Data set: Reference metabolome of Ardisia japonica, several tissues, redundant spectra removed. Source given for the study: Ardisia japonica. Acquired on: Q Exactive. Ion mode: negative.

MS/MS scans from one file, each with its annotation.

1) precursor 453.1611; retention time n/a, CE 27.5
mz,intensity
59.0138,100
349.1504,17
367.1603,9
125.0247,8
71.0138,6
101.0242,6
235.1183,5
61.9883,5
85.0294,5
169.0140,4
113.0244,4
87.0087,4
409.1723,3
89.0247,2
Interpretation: Best ion formula, uncertain: C18H29O13-.
Assigned peaks: 59.0138 = C2H3O2-; 71.0138 = C3H3O2-; 85.0294 = C4H5O2-; 101.0242 = C4H5O3-; 125.0247 = C6H5O3-; 235.1183 = C10H19O6-; 349.1504 = C15H25O9-; 367.1603 = C15H27O10-

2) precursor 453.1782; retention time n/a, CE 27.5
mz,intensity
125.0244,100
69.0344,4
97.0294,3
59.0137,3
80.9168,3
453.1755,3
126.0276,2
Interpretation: Likely formula C22H30O10 ([M-H]-, ion C22H29O10-).
Assigned peaks: 125.0244 = C6H5O3-; 453.1755 = C22H29O10- precursor

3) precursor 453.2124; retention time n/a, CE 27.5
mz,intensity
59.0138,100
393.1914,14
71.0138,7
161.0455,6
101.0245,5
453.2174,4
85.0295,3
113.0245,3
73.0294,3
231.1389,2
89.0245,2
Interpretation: The ion is C23H33O9-.
Assigned peaks: 59.0138 = C2H3O2-; 71.0138 = C3H3O2-; 101.0245 = C4H5O3-; 161.0455 = C6H9O5-; 393.1914 = C21H29O7-; 453.2174 = C23H33O9- precursor

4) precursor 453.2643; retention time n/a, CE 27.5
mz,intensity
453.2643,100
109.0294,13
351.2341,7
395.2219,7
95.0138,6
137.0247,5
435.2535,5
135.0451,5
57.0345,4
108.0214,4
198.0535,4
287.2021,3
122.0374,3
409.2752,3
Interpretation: Likely formula C28H38O5 ([M-H]-, ion C28H37O5-).
Assigned peaks: 57.0345 = C3H5O-; 95.0138 = C5H3O2-; 108.0214 = C6H4O2-•; 109.0294 = C6H5O2-; 122.0374 = C7H6O2-•; 135.0451 = C8H7O2-; 137.0247 = C7H5O3-; 198.0535 = C9H10O5-•; 287.2021 = C19H27O2-; 351.2341 = C24H31O2-; 395.2219 = C25H31O4-; 409.2752 = C27H37O3-; 435.2535 = C28H35O4-; 453.2643 = C28H37O5- precursor
Chance of each structure for C28H38O5 [M-H]-: Oc1cc(O)cc(CCCCCC=CCC=CCCCCCC(O)c2cc(O)cc(O)c2)c1 (in silico) (0.18); other (0.82)

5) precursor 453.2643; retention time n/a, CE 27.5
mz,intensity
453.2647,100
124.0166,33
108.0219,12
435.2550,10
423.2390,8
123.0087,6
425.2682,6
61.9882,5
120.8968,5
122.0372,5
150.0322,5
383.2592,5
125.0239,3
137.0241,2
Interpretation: The ion is C28H37O5-.
Assigned peaks: 108.0219 = C6H4O2-•; 122.0372 = C7H6O2-•; 124.0166 = C6H4O3-•; 125.0239 = C6H5O3-; 137.0241 = C7H5O3-; 150.0322 = C8H6O3-•; 383.2592 = C25H35O3-; 435.2550 = C28H35O4-; 453.2647 = C28H37O5- precursor
